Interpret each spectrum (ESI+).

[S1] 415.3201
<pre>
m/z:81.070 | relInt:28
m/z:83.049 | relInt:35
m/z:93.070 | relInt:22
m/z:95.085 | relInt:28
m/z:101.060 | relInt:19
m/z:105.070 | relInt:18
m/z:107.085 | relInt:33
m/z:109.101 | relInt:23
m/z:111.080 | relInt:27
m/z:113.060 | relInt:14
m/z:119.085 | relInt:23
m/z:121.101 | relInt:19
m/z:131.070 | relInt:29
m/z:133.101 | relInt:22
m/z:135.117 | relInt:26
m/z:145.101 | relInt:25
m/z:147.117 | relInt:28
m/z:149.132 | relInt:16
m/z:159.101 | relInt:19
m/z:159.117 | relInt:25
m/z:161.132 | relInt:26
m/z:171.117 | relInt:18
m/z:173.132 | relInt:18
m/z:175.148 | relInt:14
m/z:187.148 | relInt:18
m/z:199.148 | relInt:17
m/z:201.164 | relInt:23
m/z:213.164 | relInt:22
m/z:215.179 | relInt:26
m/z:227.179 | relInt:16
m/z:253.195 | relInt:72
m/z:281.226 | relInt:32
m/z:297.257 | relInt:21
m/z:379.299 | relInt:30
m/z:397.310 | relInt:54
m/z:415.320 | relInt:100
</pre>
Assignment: Ion formula C27H43O3+; adduct and structure open. Likely class: Steroids and steroid derivatives. Eluted at 261 s.
Assigned peaks: 415.320 = precursor; 397.310 = C27H41O2+ loss of H2O; 379.299 = C27H39O+ loss of 2 H2O; 297.257 = C22H33+; 281.226 = C21H29+; 253.195 = C19H25+; 227.179 = C17H23+; 215.179 = C16H23+; 213.164 = C16H21+; 201.164 = C15H21+; 199.148 = C15H19+; 187.148 = C14H19+; 175.148 = C13H19+; 173.132 = C13H17+; 171.117 = C13H15+; 161.132 = C12H17+; 159.117 = C12H15+; 159.101 = C8H15O3+; 149.132 = C11H17+; 147.117 = C11H15+; 145.101 = C11H13+; 135.117 = C10H15+; 133.101 = C10H13+; 131.070 = C6H11O3+; 121.101 = C9H13+; 119.085 = C9H11+; 113.060 = C6H9O2+; 111.080 = C7H11O+; 109.101 = C8H13+; 107.085 = C8H11+; 105.070 = C8H9+; 101.060 = C5H9O2+; 95.085 = C7H11+; 93.070 = C7H9+; 83.049 = C5H7O+; 81.070 = C6H9+

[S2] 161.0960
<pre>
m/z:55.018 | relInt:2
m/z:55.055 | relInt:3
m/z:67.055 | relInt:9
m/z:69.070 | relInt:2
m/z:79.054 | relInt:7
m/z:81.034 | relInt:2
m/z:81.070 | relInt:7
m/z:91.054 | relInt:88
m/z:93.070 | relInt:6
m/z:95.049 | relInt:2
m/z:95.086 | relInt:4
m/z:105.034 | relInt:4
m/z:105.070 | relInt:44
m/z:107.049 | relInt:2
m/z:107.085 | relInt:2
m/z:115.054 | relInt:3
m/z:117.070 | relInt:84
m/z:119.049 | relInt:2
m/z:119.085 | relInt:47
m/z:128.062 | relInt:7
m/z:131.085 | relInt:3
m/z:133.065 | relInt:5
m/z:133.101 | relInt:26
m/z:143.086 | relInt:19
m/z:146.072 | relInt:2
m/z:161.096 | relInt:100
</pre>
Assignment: Ion formula C11H13O+; adduct and structure open. Eluted at 271 s.
Assigned peaks: 161.096 = precursor; 143.086 = C11H11+ loss of H2O; 133.101 = C10H13+ loss of CO; 133.065 = C9H9O+ loss of C2H4; 119.085 = C9H11+ loss of C2H2O; 117.070 = C9H9+ loss of C2H4O; 105.070 = C8H9+ loss of C3H4O; 105.034 = C7H5O+ loss of C4H8; 95.086 = C7H11+ loss of C4H2O; 93.070 = C7H9+ loss of C4H4O; 91.054 = C7H7+ loss of C4H6O; 81.070 = C6H9+ loss of C5H4O; 79.054 = C6H7+ loss of C5H6O; 67.055 = C5H7+ loss of C6H6O

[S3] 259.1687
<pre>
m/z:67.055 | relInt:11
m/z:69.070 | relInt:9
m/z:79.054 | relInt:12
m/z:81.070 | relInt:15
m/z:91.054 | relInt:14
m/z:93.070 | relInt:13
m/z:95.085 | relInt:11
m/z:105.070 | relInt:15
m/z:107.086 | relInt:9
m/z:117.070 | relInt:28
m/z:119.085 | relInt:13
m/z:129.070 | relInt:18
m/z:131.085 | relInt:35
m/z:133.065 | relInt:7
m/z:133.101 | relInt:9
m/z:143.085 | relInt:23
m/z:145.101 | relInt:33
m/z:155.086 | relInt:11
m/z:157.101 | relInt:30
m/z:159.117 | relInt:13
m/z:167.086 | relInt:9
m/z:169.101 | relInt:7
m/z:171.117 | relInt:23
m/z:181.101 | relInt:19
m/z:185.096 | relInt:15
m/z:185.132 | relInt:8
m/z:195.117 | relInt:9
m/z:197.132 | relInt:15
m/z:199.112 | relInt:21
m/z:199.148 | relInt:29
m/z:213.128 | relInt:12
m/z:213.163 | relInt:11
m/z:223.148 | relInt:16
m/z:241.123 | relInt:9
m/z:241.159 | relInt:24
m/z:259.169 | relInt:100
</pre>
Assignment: Ion formula C17H23O2+; adduct and structure open. Eluted at 257 s.
Assigned peaks: 259.169 = precursor; 241.159 = C17H21O+ loss of H2O; 223.148 = C17H19+ loss of 2 H2O; 213.163 = C16H21+ loss of CH2O2; 213.128 = C15H17O+ loss of C2H6O; 199.148 = C15H19+ loss of C2H4O2; 199.112 = C14H15O+ loss of C3H8O; 197.132 = C15H17+ loss of C2H6O2; 195.117 = C15H15+ loss of C2H8O2; 185.132 = C14H17+ loss of C3H6O2; 185.096 = C13H13O+ loss of C4H10O; 181.101 = C14H13+ loss of C3H10O2; 171.117 = C13H15+ loss of C4H8O2; 169.101 = C13H13+ loss of C4H10O2; 159.117 = C12H15+; 157.101 = C12H13+; 155.086 = C12H11+; 145.101 = C11H13+; 143.085 = C11H11+; 133.101 = C10H13+; 133.065 = C9H9O+; 131.085 = C10H11+; 129.070 = C10H9+; 119.085 = C9H11+; 117.070 = C9H9+; 107.086 = C8H11+; 105.070 = C8H9+; 95.085 = C7H11+; 93.070 = C7H9+; 91.054 = C7H7+; 81.070 = C6H9+; 79.054 = C6H7+; 69.070 = C5H9+; 67.055 = C5H7+

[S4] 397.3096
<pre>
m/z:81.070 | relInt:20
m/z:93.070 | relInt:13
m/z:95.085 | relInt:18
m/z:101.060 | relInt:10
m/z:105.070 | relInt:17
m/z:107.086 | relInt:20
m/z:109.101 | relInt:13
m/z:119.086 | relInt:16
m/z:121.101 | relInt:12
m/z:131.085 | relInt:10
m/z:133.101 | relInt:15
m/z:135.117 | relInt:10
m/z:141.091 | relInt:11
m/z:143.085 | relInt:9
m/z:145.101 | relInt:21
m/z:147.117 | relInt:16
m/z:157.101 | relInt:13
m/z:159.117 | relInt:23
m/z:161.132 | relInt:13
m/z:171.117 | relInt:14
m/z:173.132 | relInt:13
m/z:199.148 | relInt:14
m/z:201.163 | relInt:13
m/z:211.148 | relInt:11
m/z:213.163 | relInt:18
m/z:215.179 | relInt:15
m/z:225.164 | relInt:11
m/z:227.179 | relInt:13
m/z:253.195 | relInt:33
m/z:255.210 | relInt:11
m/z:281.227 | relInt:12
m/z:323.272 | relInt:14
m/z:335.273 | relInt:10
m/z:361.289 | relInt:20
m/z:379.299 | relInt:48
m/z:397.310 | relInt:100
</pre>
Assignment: Ion formula C27H41O2+; adduct and structure open. Likely class: Steroids and steroid derivatives. Eluted at 260 s.
Assigned peaks: 397.310 = precursor; 379.299 = C27H39O+ loss of H2O; 361.289 = C27H37+ loss of 2 H2O; 335.273 = C25H35+ loss of C2H6O2; 323.272 = C24H35+ loss of C3H6O2; 281.227 = C21H29+; 255.210 = C19H27+; 253.195 = C19H25+; 227.179 = C17H23+; 225.164 = C17H21+; 215.179 = C16H23+; 213.163 = C16H21+; 211.148 = C16H19+; 201.163 = C15H21+; 199.148 = C15H19+; 173.132 = C13H17+; 171.117 = C13H15+; 161.132 = C12H17+; 159.117 = C12H15+; 157.101 = C12H13+; 147.117 = C11H15+; 145.101 = C11H13+; 143.085 = C11H11+; 141.091 = C8H13O2+; 135.117 = C10H15+; 133.101 = C10H13+; 131.085 = C10H11+; 121.101 = C9H13+; 119.086 = C9H11+; 109.101 = C8H13+; 107.086 = C8H11+; 105.070 = C8H9+; 101.060 = C5H9O2+; 95.085 = C7H11+; 93.070 = C7H9+; 81.070 = C6H9+

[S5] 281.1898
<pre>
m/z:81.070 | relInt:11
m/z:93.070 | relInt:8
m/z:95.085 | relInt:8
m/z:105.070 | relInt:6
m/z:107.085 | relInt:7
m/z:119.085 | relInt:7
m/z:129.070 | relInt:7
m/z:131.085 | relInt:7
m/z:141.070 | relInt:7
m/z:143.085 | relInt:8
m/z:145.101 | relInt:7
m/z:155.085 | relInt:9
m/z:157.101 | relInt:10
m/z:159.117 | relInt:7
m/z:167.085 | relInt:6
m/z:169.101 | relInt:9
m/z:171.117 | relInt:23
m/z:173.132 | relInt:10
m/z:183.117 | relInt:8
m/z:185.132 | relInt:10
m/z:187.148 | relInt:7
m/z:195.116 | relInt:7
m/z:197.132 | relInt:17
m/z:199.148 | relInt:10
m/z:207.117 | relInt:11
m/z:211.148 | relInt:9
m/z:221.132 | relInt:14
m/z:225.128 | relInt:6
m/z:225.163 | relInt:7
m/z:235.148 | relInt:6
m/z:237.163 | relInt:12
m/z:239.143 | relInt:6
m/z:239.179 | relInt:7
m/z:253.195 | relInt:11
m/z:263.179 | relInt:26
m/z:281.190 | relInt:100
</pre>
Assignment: Ion formula C20H25O+; adduct and structure open. Eluted at 253 s.
Assigned peaks: 281.190 = precursor; 263.179 = C20H23+ loss of H2O; 253.195 = C19H25+ loss of CO; 239.179 = C18H23+ loss of C2H2O; 239.143 = C17H19O+ loss of C3H6; 237.163 = C18H21+ loss of C2H4O; 235.148 = C18H19+ loss of C2H6O; 225.163 = C17H21+ loss of C3H4O; 225.128 = C16H17O+ loss of C4H8; 221.132 = C17H17+ loss of C3H8O; 211.148 = C16H19+ loss of C4H6O; 207.117 = C16H15+ loss of C4H10O; 199.148 = C15H19+ loss of C5H6O; 197.132 = C15H17+ loss of C5H8O; 195.116 = C15H15+ loss of C5H10O; 187.148 = C14H19+ loss of C6H6O; 185.132 = C14H17+ loss of C6H8O; 183.117 = C14H15+ loss of C6H10O; 173.132 = C13H17+; 171.117 = C13H15+; 169.101 = C13H13+; 167.085 = C13H11+; 159.117 = C12H15+; 157.101 = C12H13+; 155.085 = C12H11+; 145.101 = C11H13+; 143.085 = C11H11+; 141.070 = C11H9+; 131.085 = C10H11+; 129.070 = C10H9+; 119.085 = C9H11+; 107.085 = C8H11+; 105.070 = C8H9+; 95.085 = C7H11+; 93.070 = C7H9+; 81.070 = C6H9+

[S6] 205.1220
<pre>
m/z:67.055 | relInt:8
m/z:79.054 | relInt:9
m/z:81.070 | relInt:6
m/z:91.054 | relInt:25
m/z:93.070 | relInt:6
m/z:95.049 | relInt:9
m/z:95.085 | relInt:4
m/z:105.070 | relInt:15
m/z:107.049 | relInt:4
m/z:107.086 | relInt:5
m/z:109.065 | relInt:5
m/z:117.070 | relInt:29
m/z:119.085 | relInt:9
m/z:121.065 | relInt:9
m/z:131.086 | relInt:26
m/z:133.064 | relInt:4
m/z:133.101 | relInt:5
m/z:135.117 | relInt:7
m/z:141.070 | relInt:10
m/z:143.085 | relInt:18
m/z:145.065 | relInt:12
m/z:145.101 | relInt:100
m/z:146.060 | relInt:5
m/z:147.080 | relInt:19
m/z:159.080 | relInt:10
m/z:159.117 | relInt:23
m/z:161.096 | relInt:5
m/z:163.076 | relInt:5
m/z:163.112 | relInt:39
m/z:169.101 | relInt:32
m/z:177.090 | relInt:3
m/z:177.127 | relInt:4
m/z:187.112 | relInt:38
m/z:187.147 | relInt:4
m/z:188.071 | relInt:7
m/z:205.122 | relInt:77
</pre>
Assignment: Ion formula C13H17O2+; adduct and structure open. Eluted at 264 s.
Assigned peaks: 205.122 = precursor; 187.112 = C13H15O+ loss of H2O; 169.101 = C13H13+ loss of 2 H2O; 163.112 = C11H15O+ loss of C2H2O; 163.076 = C10H11O2+ loss of C3H6; 161.096 = C11H13O+ loss of C2H4O; 159.117 = C12H15+ loss of CH2O2; 159.080 = C11H11O+ loss of C2H6O; 147.080 = C10H11O+ loss of C3H6O; 145.101 = C11H13+ loss of C2H4O2; 145.065 = C10H9O+ loss of C3H8O; 143.085 = C11H11+ loss of C2H6O2; 141.070 = C11H9+ loss of C2H8O2; 135.117 = C10H15+ loss of C3H2O2; 133.101 = C10H13+ loss of C3H4O2; 131.086 = C10H11+ loss of C3H6O2; 121.065 = C8H9O+ loss of C5H8O; 119.085 = C9H11+ loss of C4H6O2; 117.070 = C9H9+ loss of C4H8O2; 109.065 = C7H9O+ loss of C6H8O; 107.086 = C8H11+ loss of C5H6O2; 107.049 = C7H7O+ loss of C6H10O; 105.070 = C8H9+; 95.049 = C6H7O+; 93.070 = C7H9+; 91.054 = C7H7+; 81.070 = C6H9+; 79.054 = C6H7+; 67.055 = C5H7+

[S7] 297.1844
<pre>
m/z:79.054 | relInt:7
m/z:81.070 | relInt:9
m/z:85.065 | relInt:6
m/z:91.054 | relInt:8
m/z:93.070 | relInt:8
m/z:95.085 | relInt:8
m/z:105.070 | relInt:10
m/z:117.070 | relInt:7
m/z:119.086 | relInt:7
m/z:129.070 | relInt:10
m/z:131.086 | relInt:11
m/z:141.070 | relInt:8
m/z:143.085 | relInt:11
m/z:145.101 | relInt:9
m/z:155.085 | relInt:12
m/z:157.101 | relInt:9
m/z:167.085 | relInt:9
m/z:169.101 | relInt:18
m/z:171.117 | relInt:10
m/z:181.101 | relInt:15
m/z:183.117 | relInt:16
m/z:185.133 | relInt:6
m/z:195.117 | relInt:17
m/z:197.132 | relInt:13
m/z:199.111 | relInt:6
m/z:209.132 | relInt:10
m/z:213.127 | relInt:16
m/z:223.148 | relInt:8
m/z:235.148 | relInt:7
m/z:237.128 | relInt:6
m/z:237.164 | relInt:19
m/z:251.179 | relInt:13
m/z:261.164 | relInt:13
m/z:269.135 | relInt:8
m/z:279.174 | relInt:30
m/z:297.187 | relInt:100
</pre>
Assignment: No confident match or formula. Eluted at 260 s.

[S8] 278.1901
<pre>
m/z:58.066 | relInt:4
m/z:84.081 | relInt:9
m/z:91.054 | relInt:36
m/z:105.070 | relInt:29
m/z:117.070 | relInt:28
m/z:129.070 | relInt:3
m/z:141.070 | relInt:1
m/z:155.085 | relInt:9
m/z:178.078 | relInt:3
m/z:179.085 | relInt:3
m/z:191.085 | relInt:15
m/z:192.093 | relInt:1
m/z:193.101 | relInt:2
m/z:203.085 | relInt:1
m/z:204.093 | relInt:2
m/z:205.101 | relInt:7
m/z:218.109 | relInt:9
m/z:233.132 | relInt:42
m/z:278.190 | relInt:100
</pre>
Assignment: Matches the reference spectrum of Amitriptyline. Formula C20H23N, ion [M+H]+, structure C(C=C1c2ccccc2CCc2ccccc21)CN(C)C. (Benzenoids > Dibenzocycloheptenes). Eluted at 269 s.
Assigned peaks: 278.190 = precursor; 233.132 = C18H17+ loss of C2H7N; 218.109 = C17H14+•; 205.101 = C16H13+ from *C=C1c2ccccc2CCc2ccccc21; 193.101 = C15H13+ loss of C5H11N; 191.085 = C15H11+ loss of C5H13N; 179.085 = C14H11+ loss of C6H13N; 155.085 = C12H11+; 141.070 = C11H9+; 129.070 = C10H9+; 117.070 = C9H9+; 105.070 = C8H9+; 91.054 = C7H7+ benzyl/tropylium; 84.081 = C5H10N+; 58.066 = C3H8N+ dimethyliminium

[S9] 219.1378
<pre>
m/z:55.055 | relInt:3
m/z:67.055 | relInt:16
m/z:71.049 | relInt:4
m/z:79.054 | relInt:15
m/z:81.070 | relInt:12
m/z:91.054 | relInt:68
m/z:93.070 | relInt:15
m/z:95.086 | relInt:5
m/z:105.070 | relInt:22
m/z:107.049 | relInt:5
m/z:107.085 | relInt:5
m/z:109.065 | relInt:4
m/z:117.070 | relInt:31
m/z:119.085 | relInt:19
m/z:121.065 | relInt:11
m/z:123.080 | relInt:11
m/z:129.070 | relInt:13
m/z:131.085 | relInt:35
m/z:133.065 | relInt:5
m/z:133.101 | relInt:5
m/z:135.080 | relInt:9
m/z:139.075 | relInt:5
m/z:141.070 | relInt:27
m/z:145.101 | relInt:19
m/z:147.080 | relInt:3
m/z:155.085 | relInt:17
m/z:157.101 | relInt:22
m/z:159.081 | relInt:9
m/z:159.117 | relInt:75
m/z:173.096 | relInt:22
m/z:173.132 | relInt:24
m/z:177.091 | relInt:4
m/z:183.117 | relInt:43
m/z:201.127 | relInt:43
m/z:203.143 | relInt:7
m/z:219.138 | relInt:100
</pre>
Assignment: Ion formula C14H19O2+; adduct and structure open. Eluted at 267 s.
Assigned peaks: 219.138 = precursor; 201.127 = C14H17O+ loss of H2O; 183.117 = C14H15+ loss of 2 H2O; 177.091 = C11H13O2+ loss of C3H6; 173.132 = C13H17+ loss of CH2O2; 173.096 = C12H13O+ loss of C2H6O; 159.117 = C12H15+ loss of C2H4O2; 159.081 = C11H11O+ loss of C3H8O; 157.101 = C12H13+ loss of C2H6O2; 155.085 = C12H11+ loss of C2H8O2; 147.080 = C10H11O+ loss of C4H8O; 145.101 = C11H13+ loss of C3H6O2; 141.070 = C11H9+ loss of C3H10O2; 139.075 = C8H11O2+ loss of C6H8; 135.080 = C9H11O+ loss of C5H8O; 133.101 = C10H13+ loss of C4H6O2; 133.065 = C9H9O+ loss of C5H10O; 131.085 = C10H11+ loss of C4H8O2; 129.070 = C10H9+ loss of C4H10O2; 123.080 = C8H11O+ loss of C6H8O; 121.065 = C8H9O+ loss of C6H10O; 119.085 = C9H11+; 117.070 = C9H9+; 109.065 = C7H9O+; 107.085 = C8H11+; 107.049 = C7H7O+; 105.070 = C8H9+; 95.086 = C7H11+; 93.070 = C7H9+; 91.054 = C7H7+; 81.070 = C6H9+; 79.054 = C6H7+; 71.049 = C4H7O+; 67.055 = C5H7+; 55.055 = C4H7+

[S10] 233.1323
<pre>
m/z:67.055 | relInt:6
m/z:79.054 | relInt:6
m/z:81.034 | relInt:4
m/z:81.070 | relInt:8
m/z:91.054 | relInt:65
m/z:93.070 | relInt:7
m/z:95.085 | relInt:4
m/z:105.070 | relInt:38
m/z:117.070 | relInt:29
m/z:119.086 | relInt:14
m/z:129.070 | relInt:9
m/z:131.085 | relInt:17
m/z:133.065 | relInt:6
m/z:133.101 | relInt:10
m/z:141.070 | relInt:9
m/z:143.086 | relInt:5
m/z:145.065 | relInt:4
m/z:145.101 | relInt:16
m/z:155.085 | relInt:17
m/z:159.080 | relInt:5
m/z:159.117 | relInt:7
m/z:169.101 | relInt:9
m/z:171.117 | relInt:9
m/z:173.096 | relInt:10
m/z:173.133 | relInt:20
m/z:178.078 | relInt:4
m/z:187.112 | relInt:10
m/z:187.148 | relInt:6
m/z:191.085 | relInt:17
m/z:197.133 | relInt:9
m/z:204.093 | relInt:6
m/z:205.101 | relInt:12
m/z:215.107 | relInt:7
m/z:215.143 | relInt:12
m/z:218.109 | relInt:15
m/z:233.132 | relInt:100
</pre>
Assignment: Ion formula C18H17+; adduct and structure open. May be an in-source fragment of S8. Eluted at 268 s.
Assigned peaks: 233.132 = precursor; 218.109 = C17H14+•; 205.101 = C16H13+ loss of C2H4; 191.085 = C15H11+ loss of C3H6; 169.101 = C13H13+ loss of C5H4; 155.085 = C12H11+ loss of C6H6; 145.101 = C11H13+ loss of C7H4; 143.086 = C11H11+ loss of C7H6; 141.070 = C11H9+ loss of C7H8; 133.101 = C10H13+; 131.085 = C10H11+; 129.070 = C10H9+; 119.086 = C9H11+; 117.070 = C9H9+; 105.070 = C8H9+; 95.085 = C7H11+; 93.070 = C7H9+; 91.054 = C7H7+; 81.070 = C6H9+; 79.054 = C6H7+; 67.055 = C5H7+

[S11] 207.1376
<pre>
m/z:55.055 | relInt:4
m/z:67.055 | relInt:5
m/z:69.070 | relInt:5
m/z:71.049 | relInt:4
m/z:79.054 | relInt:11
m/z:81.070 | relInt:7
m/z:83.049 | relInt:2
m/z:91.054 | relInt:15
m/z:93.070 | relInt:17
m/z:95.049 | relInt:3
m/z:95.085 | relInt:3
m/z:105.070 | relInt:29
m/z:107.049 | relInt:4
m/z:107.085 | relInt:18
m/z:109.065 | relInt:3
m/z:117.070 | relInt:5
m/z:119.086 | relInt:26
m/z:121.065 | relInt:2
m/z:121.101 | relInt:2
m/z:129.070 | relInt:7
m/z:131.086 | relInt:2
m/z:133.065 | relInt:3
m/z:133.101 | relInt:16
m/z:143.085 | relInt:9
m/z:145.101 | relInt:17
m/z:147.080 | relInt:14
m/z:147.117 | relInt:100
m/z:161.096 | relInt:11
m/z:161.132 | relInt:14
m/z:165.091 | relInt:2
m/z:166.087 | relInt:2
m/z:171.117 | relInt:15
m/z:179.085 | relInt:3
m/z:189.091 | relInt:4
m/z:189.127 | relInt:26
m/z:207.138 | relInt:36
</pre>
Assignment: Ion formula C13H19O2+; adduct and structure open. Eluted at 258 s.
Assigned peaks: 207.138 = precursor; 189.127 = C13H17O+ loss of H2O; 171.117 = C13H15+ loss of 2 H2O; 161.132 = C12H17+ loss of CH2O2; 161.096 = C11H13O+ loss of C2H6O; 147.117 = C11H15+ loss of C2H4O2; 147.080 = C10H11O+ loss of C3H8O; 145.101 = C11H13+ loss of C2H6O2; 143.085 = C11H11+ loss of C2H8O2; 133.101 = C10H13+ loss of C3H6O2; 129.070 = C10H9+ loss of C3H10O2; 119.086 = C9H11+ loss of C4H8O2; 117.070 = C9H9+ loss of C4H10O2; 107.085 = C8H11+; 107.049 = C7H7O+; 105.070 = C8H9+; 93.070 = C7H9+; 91.054 = C7H7+; 81.070 = C6H9+; 79.054 = C6H7+; 71.049 = C4H7O+; 69.070 = C5H9+; 67.055 = C5H7+

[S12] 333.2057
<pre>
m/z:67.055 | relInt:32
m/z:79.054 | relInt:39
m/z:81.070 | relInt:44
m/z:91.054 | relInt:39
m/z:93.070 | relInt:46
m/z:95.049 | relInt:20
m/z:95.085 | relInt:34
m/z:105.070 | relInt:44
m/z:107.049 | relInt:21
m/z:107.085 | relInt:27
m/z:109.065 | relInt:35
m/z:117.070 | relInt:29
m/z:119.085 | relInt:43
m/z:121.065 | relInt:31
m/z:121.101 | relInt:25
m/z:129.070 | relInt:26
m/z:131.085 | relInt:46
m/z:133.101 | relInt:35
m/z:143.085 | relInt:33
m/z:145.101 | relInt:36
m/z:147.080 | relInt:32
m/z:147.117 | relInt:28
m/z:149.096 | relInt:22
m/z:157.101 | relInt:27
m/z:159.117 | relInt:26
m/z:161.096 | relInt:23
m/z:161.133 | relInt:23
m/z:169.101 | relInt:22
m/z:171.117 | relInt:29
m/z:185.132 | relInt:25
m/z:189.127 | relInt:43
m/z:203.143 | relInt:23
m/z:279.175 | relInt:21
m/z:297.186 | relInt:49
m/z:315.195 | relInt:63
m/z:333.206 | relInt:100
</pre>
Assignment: Ion formula C20H29O4+; adduct and structure open. Eluted at 260 s.
Assigned peaks: 333.206 = precursor; 315.195 = C20H27O3+ loss of H2O; 297.186 = C20H25O2+ loss of 2 H2O; 279.175 = C20H23O+ loss of 3 H2O; 203.143 = C14H19O+; 189.127 = C13H17O+; 185.132 = C14H17+; 171.117 = C13H15+; 169.101 = C13H13+; 161.133 = C12H17+; 161.096 = C11H13O+; 159.117 = C12H15+; 157.101 = C12H13+; 149.096 = C10H13O+; 147.117 = C11H15+; 147.080 = C10H11O+; 145.101 = C11H13+; 143.085 = C11H11+; 133.101 = C10H13+; 131.085 = C10H11+; 129.070 = C10H9+; 121.101 = C9H13+; 121.065 = C8H9O+; 119.085 = C9H11+; 117.070 = C9H9+; 109.065 = C7H9O+; 107.085 = C8H11+; 107.049 = C7H7O+; 105.070 = C8H9+; 95.085 = C7H11+; 95.049 = C6H7O+; 93.070 = C7H9+; 91.054 = C7H7+; 81.070 = C6H9+; 79.054 = C6H7+; 67.055 = C5H7+

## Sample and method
Source given for the study: environmental samples
Acquired on: Q Exactive
Preparation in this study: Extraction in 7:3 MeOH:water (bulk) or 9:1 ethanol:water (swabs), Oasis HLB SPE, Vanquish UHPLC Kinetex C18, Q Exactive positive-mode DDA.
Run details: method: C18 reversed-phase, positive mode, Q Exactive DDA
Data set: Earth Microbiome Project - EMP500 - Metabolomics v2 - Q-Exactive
Keywords: Earth Microbiome Project, Sequencing, Soil, Sediment, Animal, Water
MassIVE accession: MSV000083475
